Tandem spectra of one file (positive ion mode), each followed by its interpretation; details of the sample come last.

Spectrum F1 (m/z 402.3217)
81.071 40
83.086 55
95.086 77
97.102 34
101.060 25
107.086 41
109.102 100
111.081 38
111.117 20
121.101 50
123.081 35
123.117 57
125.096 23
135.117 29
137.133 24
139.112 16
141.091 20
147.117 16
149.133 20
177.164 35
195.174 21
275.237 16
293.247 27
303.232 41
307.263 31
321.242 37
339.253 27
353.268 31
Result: C22H44NO5+; most likely C22H40O5 as [M+NH4]+. No structure assigned. Observed at 10.9 min.
Fragment ions: 81.071 C6H9+ | 83.086 C6H11+ | 95.086 C7H11+ | 97.102 C7H13+ | 101.060 C5H9O2+ | 107.086 C8H11+ | 109.102 C8H13+ | 111.081 C7H11O+ | 111.117 C8H15+ | 137.133 C10H17+ | 139.112 C9H15O+ | 141.091 C8H13O2+ | 147.117 C11H15+ | 149.133 C11H17+ | 177.164 C13H21+ | 195.174 C13H23O+ | 275.237 C19H31O+ (loss of C3H13NO4) | 293.247 C19H33O2+ (loss of C3H11NO3) | 303.232 C20H31O2+ (loss of C2H13NO3) | 321.242 C20H33O3+ (loss of C2H11NO2) | 339.253 C20H35O4+ (loss of C2H9NO)

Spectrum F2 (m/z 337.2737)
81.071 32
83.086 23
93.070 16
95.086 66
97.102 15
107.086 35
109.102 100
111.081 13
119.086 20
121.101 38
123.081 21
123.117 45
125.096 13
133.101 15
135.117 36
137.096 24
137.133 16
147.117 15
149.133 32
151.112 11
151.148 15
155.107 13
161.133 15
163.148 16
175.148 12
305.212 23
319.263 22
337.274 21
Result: Ion formula C21H37O3+; adduct and structure open. Observed at 10.7 min.
Fragment ions: 81.071 C6H9+ | 83.086 C6H11+ | 93.070 C7H9+ | 95.086 C7H11+ | 97.102 C7H13+ | 107.086 C8H11+ | 109.102 C8H13+ | 111.081 C7H11O+ | 119.086 C9H11+ | 137.133 C10H17+ | 147.117 C11H15+ (loss of C10H22O3) | 149.133 C11H17+ (loss of C10H20O3) | 151.112 C10H15O+ (loss of C11H22O2) | 151.148 C11H19+ (loss of C10H18O3) | 155.107 C9H15O2+ (loss of C12H22O) | 161.133 C12H17+ (loss of C9H20O3) | 163.148 C12H19+ (loss of C9H18O3) | 175.148 C13H19+ (loss of C8H18O3) | 337.274 C21H37O3+ precursor

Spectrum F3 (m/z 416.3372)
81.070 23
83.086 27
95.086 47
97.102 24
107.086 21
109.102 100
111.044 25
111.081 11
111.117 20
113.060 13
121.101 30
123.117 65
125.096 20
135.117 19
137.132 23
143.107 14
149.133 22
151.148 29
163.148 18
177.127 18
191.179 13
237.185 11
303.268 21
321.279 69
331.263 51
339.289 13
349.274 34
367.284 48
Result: C23H46NO5+; most likely C23H42O5 as [M+NH4]+. No structure assigned. Observed at 10.8 min.
Fragment ions: 81.070 C6H9+ | 83.086 C6H11+ | 95.086 C7H11+ | 97.102 C7H13+ | 107.086 C8H11+ | 109.102 C8H13+ | 111.044 C6H7O2+ | 111.081 C7H11O+ | 111.117 C8H15+ | 113.060 C6H9O2+ | 137.132 C10H17+ | 143.107 C8H15O2+ | 149.133 C11H17+ | 151.148 C11H19+ | 163.148 C12H19+ | 177.127 C12H17O+ | 191.179 C14H23+ | 367.284 C22H39O4+ (loss of CH7NO)

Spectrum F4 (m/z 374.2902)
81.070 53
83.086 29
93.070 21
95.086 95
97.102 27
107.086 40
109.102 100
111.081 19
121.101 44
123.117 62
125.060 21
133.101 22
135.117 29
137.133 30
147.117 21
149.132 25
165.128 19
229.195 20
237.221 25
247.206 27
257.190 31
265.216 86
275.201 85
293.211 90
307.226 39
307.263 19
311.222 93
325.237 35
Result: C20H40NO5+; most likely C20H36O5 as [M+NH4]+. No structure assigned. Observed at 10.8 min.
Fragment ions: 81.070 C6H9+ | 83.086 C6H11+ | 93.070 C7H9+ | 95.086 C7H11+ | 97.102 C7H13+ | 107.086 C8H11+ | 109.102 C8H13+ | 111.081 C7H11O+ | 125.060 C7H9O2+ | 137.133 C10H17+ | 147.117 C11H15+ | 149.132 C11H17+ | 165.128 C11H17O+ | 229.195 C17H25+ (loss of C3H15NO5) | 237.221 C16H29O+ (loss of C4H11NO4) | 247.206 C17H27O+ (loss of C3H13NO4) | 257.190 C18H25O+ (loss of C2H15NO4) | 265.216 C17H29O2+ (loss of C3H11NO3) | 275.201 C18H27O2+ (loss of C2H13NO3) | 293.211 C18H29O3+ (loss of C2H11NO2)

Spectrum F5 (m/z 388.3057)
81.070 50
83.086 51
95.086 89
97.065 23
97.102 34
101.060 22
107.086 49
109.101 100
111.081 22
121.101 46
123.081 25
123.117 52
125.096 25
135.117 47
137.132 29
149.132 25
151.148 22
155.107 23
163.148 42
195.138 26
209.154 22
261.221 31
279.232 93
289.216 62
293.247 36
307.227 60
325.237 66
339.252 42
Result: C21H42NO5+; most likely C21H38O5 as [M+NH4]+. No structure assigned. Observed at 10.8 min.
Fragment ions: 81.070 C6H9+ | 83.086 C6H11+ | 95.086 C7H11+ | 97.065 C6H9O+ | 97.102 C7H13+ | 101.060 C5H9O2+ | 107.086 C8H11+ | 109.101 C8H13+ | 111.081 C7H11O+ | 137.132 C10H17+ | 149.132 C11H17+ | 151.148 C11H19+ | 155.107 C9H15O2+ | 163.148 C12H19+ | 195.138 C12H19O2+ (loss of C9H23NO3) | 209.154 C13H21O2+ (loss of C8H21NO3) | 261.221 C18H29O+ (loss of C3H13NO4)

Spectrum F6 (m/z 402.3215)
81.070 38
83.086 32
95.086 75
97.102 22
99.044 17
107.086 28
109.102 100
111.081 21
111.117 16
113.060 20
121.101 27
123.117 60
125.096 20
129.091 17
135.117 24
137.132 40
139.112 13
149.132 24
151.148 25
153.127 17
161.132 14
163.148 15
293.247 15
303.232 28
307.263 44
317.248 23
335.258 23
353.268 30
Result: C22H44NO5+; most likely C22H40O5 as [M+NH4]+. No structure assigned. Observed at 10.8 min.
Fragment ions: 81.070 C6H9+ | 83.086 C6H11+ | 95.086 C7H11+ | 97.102 C7H13+ | 99.044 C5H7O2+ | 107.086 C8H11+ | 109.102 C8H13+ | 111.081 C7H11O+ | 111.117 C8H15+ | 113.060 C6H9O2+ | 129.091 C7H13O2+ | 137.132 C10H17+ | 139.112 C9H15O+ | 149.132 C11H17+ | 151.148 C11H19+ | 153.127 C10H17O+ | 161.132 C12H17+ | 163.148 C12H19+ | 317.248 C21H33O2+ (loss of CH11NO3) | 335.258 C21H35O3+ (loss of CH9NO2)

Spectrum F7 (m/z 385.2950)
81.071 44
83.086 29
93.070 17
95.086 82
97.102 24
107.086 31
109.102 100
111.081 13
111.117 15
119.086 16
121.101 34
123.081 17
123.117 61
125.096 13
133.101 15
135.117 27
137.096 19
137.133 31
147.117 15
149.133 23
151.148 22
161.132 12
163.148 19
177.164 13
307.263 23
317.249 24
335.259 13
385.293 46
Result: C22H41O5+; most likely C22H40O5 as [M+H]+. No structure assigned. Observed at 10.8 min.
Fragment ions: 81.071 C6H9+ | 83.086 C6H11+ | 93.070 C7H9+ | 95.086 C7H11+ | 97.102 C7H13+ | 107.086 C8H11+ | 109.102 C8H13+ | 111.081 C7H11O+ | 111.117 C8H15+ | 119.086 C9H11+ | 137.133 C10H17+ | 147.117 C11H15+ | 149.133 C11H17+ | 151.148 C11H19+ | 161.132 C12H17+ | 163.148 C12H19+ | 177.164 C13H21+ | 317.249 C21H33O2+ (loss of CH8O3) | 335.259 C21H35O3+ (loss of CH6O2) | 385.293 C22H41O5+ precursor

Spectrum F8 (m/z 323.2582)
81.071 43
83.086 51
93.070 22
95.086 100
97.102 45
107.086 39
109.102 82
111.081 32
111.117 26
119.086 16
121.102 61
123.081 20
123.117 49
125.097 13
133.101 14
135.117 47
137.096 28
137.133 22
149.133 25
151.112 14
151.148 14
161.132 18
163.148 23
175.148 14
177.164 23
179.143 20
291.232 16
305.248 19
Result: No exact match. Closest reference: FA 18:2 ([M+H]+ 281.2475), shifted by +42.0106 (+C2H2O). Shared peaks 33, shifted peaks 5. That gives C20H34O3 ([M+H]+). Reads as an acetyl group added. Treat the relationship as a lead only. Observed at 10.9 min.
Fragment ions: 81.071 C6H9+ | 83.086 C6H11+ | 93.070 C7H9+ | 95.086 C7H11+ | 97.102 C7H13+ | 107.086 C8H11+ | 109.102 C8H13+ | 111.081 C7H11O+ | 111.117 C8H15+ | 119.086 C9H11+ | 137.133 C10H17+ (loss of C10H18O3) | 149.133 C11H17+ (loss of C9H18O3) | 151.112 C10H15O+ (loss of C10H20O2) | 151.148 C11H19+ (loss of C9H16O3) | 161.132 C12H17+ (loss of C8H18O3) | 163.148 C12H19+ (loss of C8H16O3) | 175.148 C13H19+ (loss of C7H16O3) | 179.143 C12H19O+ (loss of C8H16O2) | 305.248 C20H33O2+ (loss of H2O)

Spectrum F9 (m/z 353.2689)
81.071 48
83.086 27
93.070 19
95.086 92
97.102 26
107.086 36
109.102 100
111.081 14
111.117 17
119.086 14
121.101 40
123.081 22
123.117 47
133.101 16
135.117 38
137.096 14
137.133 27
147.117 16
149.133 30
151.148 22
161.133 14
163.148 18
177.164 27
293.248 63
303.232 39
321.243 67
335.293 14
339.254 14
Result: Ion formula C21H37O4+; adduct and structure open. Observed at 10.9 min.
Fragment ions: 81.071 C6H9+ | 83.086 C6H11+ | 93.070 C7H9+ | 95.086 C7H11+ | 97.102 C7H13+ | 107.086 C8H11+ | 109.102 C8H13+ | 111.081 C7H11O+ | 111.117 C8H15+ | 119.086 C9H11+ | 137.133 C10H17+ | 147.117 C11H15+ | 149.133 C11H17+ | 151.148 C11H19+ | 161.133 C12H17+ (loss of C9H20O4) | 163.148 C12H19+ (loss of C9H18O4) | 177.164 C13H21+ (loss of C8H16O4) | 293.248 C19H33O2+ (loss of C2H4O2) | 303.232 C20H31O2+ (loss of CH6O2) | 321.243 C20H33O3+ (loss of CH4O) | 339.254 C20H35O4+ (loss of CH2)

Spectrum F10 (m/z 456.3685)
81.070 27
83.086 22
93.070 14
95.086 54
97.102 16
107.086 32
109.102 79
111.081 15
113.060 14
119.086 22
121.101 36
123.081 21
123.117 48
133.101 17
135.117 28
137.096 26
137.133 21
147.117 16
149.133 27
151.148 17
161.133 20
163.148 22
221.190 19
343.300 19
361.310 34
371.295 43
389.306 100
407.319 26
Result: Ion formula C26H50NO5+; adduct and structure open. Observed at 10.8 min.
Fragment ions: 81.070 C6H9+ | 83.086 C6H11+ | 93.070 C7H9+ | 95.086 C7H11+ | 97.102 C7H13+ | 107.086 C8H11+ | 109.102 C8H13+ | 111.081 C7H11O+ | 113.060 C6H9O2+ | 119.086 C9H11+ | 137.133 C10H17+ | 147.117 C11H15+ | 149.133 C11H17+ | 151.148 C11H19+ | 161.133 C12H17+ | 163.148 C12H19+ | 221.190 C15H25O+ | 361.310 C24H41O2+ (loss of C2H9NO3) | 371.295 C25H39O2+ (loss of CH11NO3) | 389.306 C25H41O3+ (loss of CH9NO2)

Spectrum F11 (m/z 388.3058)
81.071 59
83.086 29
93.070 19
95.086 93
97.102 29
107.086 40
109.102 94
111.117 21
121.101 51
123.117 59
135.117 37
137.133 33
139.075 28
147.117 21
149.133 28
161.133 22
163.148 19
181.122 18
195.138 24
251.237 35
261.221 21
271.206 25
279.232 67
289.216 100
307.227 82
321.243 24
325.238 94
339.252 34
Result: C21H42NO5+; most likely C21H38O5 as [M+NH4]+. No structure assigned. Observed at 10.9 min.
Fragment ions: 81.071 C6H9+ | 83.086 C6H11+ | 93.070 C7H9+ | 95.086 C7H11+ | 97.102 C7H13+ | 107.086 C8H11+ | 109.102 C8H13+ | 111.117 C8H15+ | 137.133 C10H17+ | 139.075 C8H11O2+ | 147.117 C11H15+ | 149.133 C11H17+ | 161.133 C12H17+ | 163.148 C12H19+ | 181.122 C11H17O2+ | 195.138 C12H19O2+ (loss of C9H23NO3) | 251.237 C17H31O+ (loss of C4H11NO4) | 261.221 C18H29O+ (loss of C3H13NO4) | 271.206 C19H27O+ (loss of C2H15NO4) | 279.232 C18H31O2+ (loss of C3H11NO3) | 289.216 C19H29O2+ (loss of C2H13NO3) | 307.227 C19H31O3+ (loss of C2H11NO2) | 321.243 C20H33O3+ (loss of CH9NO2) | 325.238 C19H33O4+ (loss of C2H9NO)

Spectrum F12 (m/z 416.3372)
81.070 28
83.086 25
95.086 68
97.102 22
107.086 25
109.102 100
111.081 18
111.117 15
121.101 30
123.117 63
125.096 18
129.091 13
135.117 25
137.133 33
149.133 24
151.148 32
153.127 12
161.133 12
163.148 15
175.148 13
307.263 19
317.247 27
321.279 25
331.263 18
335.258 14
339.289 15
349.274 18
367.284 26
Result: C23H46NO5+; most likely C23H42O5 as [M+NH4]+. No structure assigned. Observed at 10.9 min.
Fragment ions: 81.070 C6H9+ | 83.086 C6H11+ | 95.086 C7H11+ | 97.102 C7H13+ | 107.086 C8H11+ | 109.102 C8H13+ | 111.081 C7H11O+ | 111.117 C8H15+ | 129.091 C7H13O2+ | 137.133 C10H17+ | 149.133 C11H17+ | 151.148 C11H19+ | 153.127 C10H17O+ | 161.133 C12H17+ | 163.148 C12H19+ | 175.148 C13H19+ | 321.279 C21H37O2+ (loss of C2H9NO3) | 339.289 C21H39O3+ (loss of C2H7NO2) | 349.274 C22H37O3+ (loss of CH9NO2)

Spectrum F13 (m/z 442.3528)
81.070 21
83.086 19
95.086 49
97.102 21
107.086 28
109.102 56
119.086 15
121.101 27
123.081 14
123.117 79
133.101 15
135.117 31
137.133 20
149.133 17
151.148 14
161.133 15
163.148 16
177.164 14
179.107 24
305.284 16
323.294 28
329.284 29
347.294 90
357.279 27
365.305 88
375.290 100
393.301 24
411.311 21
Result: C25H48NO5+; most likely C25H44O5 as [M+NH4]+. No structure assigned. Likely class: Prenol lipids. Observed at 10.9 min.
Fragment ions: 81.070 C6H9+ | 83.086 C6H11+ | 95.086 C7H11+ | 97.102 C7H13+ | 107.086 C8H11+ | 109.102 C8H13+ | 119.086 C9H11+ | 137.133 C10H17+ | 149.133 C11H17+ | 151.148 C11H19+ | 161.133 C12H17+ | 163.148 C12H19+ | 177.164 C13H21+ | 179.107 C11H15O2+ | 323.294 C21H39O2+ (loss of C4H9NO3) | 375.290 C24H39O3+ (loss of CH9NO2) | 393.301 C24H41O4+ (loss of CH7NO) | 411.311 C24H43O5+ (loss of CH5N)

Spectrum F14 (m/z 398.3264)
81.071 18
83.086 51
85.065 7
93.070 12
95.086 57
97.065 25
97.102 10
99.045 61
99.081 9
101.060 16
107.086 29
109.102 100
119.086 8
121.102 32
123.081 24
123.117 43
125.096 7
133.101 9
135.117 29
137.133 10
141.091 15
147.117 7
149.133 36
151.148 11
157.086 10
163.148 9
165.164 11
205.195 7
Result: Ion formula C23H44NO4+; adduct and structure open. Observed at 10.8 min.
Fragment ions: 81.071 C6H9+ | 83.086 C6H11+ | 85.065 C5H9O+ | 93.070 C7H9+ | 95.086 C7H11+ | 97.065 C6H9O+ | 97.102 C7H13+ | 99.045 C5H7O2+ | 99.081 C6H11O+ | 101.060 C5H9O2+ | 107.086 C8H11+ | 109.102 C8H13+ | 119.086 C9H11+ | 137.133 C10H17+ | 141.091 C8H13O2+ | 147.117 C11H15+ | 149.133 C11H17+ | 151.148 C11H19+ | 157.086 C8H13O3+ | 163.148 C12H19+ | 165.164 C12H21+ | 205.195 C15H25+ (loss of C8H19NO4)

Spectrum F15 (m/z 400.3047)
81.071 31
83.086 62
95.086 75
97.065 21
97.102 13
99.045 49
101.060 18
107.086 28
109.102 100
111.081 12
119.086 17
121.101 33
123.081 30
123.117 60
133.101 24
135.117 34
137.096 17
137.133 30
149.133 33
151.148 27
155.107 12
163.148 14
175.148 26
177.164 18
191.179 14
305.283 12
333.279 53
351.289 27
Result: Tentative composition C22H42NO5+. Observed at 10.8 min.
Fragment ions: 81.071 C6H9+ | 83.086 C6H11+ | 95.086 C7H11+ | 97.065 C6H9O+ | 97.102 C7H13+ | 99.045 C5H7O2+ | 101.060 C5H9O2+ | 107.086 C8H11+ | 109.102 C8H13+ | 111.081 C7H11O+ | 119.086 C9H11+ | 137.133 C10H17+ | 149.133 C11H17+ | 151.148 C11H19+ | 155.107 C9H15O2+ | 163.148 C12H19+ | 175.148 C13H19+ | 177.164 C13H21+ | 191.179 C14H23+

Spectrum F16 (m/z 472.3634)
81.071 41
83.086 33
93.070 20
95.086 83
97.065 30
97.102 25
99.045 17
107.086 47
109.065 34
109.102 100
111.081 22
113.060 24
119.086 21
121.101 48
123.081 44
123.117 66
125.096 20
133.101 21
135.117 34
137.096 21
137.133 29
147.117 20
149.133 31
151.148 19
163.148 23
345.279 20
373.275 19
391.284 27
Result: C26H50NO6+; most likely C26H46O6 as [M+NH4]+. No structure assigned. Observed at 10.8 min.
Fragment ions: 81.071 C6H9+ | 83.086 C6H11+ | 93.070 C7H9+ | 95.086 C7H11+ | 97.065 C6H9O+ | 97.102 C7H13+ | 99.045 C5H7O2+ | 107.086 C8H11+ | 109.065 C7H9O+ | 109.102 C8H13+ | 111.081 C7H11O+ | 113.060 C6H9O2+ | 119.086 C9H11+ | 137.133 C10H17+ | 147.117 C11H15+ | 149.133 C11H17+ | 151.148 C11H19+ | 163.148 C12H19+ | 345.279 C23H37O2+ (loss of C3H13NO4) | 373.275 C24H37O3+ (loss of C2H13NO3)

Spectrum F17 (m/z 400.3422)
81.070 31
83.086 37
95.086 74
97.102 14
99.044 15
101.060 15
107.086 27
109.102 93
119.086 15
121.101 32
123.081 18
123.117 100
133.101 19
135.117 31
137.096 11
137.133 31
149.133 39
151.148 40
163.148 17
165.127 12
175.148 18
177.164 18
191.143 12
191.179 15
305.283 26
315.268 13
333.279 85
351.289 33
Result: C23H46NO4+; most likely C23H42O4 as [M+NH4]+. No structure assigned. Observed at 10.8 min.
Fragment ions: 81.070 C6H9+ | 83.086 C6H11+ | 95.086 C7H11+ | 97.102 C7H13+ | 99.044 C5H7O2+ | 101.060 C5H9O2+ | 107.086 C8H11+ | 109.102 C8H13+ | 119.086 C9H11+ | 137.133 C10H17+ | 149.133 C11H17+ | 151.148 C11H19+ | 163.148 C12H19+ | 165.127 C11H17O+ | 175.148 C13H19+ | 177.164 C13H21+ | 191.143 C13H19O+ | 191.179 C14H23+

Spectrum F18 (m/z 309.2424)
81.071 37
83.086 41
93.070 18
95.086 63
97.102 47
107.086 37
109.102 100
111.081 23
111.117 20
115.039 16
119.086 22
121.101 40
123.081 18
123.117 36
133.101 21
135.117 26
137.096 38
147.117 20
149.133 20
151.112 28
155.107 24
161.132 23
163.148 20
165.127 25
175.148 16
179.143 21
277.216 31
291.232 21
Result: Ion formula C19H33O3+; adduct and structure open. Observed at 10.8 min.
Fragment ions: 81.071 C6H9+ | 83.086 C6H11+ | 93.070 C7H9+ | 95.086 C7H11+ | 97.102 C7H13+ | 107.086 C8H11+ | 109.102 C8H13+ | 111.081 C7H11O+ (loss of C12H22O2) | 111.117 C8H15+ (loss of C11H18O3) | 115.039 C5H7O3+ (loss of C14H26) | 119.086 C9H11+ (loss of C10H22O3) | 147.117 C11H15+ (loss of C8H18O3) | 149.133 C11H17+ (loss of C8H16O3) | 151.112 C10H15O+ (loss of C9H18O2) | 155.107 C9H15O2+ (loss of C10H18O) | 161.132 C12H17+ (loss of C7H16O3) | 163.148 C12H19+ (loss of C7H14O3) | 165.127 C11H17O+ (loss of C8H16O2) | 175.148 C13H19+ (loss of C6H14O3) | 179.143 C12H19O+ (loss of C7H14O2) | 277.216 C18H29O2+ (loss of CH4O)

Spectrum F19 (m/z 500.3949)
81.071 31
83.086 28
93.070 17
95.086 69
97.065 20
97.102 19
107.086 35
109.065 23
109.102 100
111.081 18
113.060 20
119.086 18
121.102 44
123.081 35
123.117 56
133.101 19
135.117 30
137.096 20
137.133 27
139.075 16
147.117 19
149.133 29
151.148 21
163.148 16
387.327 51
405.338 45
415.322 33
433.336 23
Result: C28H54NO6+; most likely C28H50O6 as [M+NH4]+. No structure assigned. Observed at 10.8 min.
Fragment ions: 81.071 C6H9+ | 83.086 C6H11+ | 93.070 C7H9+ | 95.086 C7H11+ | 97.065 C6H9O+ | 97.102 C7H13+ | 107.086 C8H11+ | 109.065 C7H9O+ | 109.102 C8H13+ | 111.081 C7H11O+ | 113.060 C6H9O2+ | 119.086 C9H11+ | 137.133 C10H17+ | 139.075 C8H11O2+ | 147.117 C11H15+ | 149.133 C11H17+ | 151.148 C11H19+ | 163.148 C12H19+ | 387.327 C26H43O2+ (loss of C2H11NO4) | 405.338 C26H45O3+ (loss of C2H9NO3) | 415.322 C27H43O3+ (loss of CH11NO3)

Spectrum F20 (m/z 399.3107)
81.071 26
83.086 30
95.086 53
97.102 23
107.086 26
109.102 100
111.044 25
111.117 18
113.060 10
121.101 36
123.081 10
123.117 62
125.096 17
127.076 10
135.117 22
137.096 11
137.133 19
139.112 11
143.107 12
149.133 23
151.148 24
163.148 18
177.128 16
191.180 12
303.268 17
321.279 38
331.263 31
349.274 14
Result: C23H43O5+; most likely C23H42O5 as [M+H]+. No structure assigned. Observed at 10.8 min.
Fragment ions: 81.071 C6H9+ | 83.086 C6H11+ | 95.086 C7H11+ | 97.102 C7H13+ | 107.086 C8H11+ | 109.102 C8H13+ | 111.044 C6H7O2+ | 111.117 C8H15+ | 113.060 C6H9O2+ | 127.076 C7H11O2+ | 137.133 C10H17+ | 139.112 C9H15O+ | 143.107 C8H15O2+ | 149.133 C11H17+ | 151.148 C11H19+ | 163.148 C12H19+ | 177.128 C12H17O+ | 191.180 C14H23+ | 303.268 C21H35O+ (loss of C2H8O4) | 321.279 C21H37O2+ (loss of C2H6O3) | 349.274 C22H37O3+ (loss of CH6O2)

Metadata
Source given for the study: environmental samples
Acquired on: Q Exactive
Setting: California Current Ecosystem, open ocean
Extract: solid-phase extraction, PPL cartridge
Material: seawater dissolved organic matter
Data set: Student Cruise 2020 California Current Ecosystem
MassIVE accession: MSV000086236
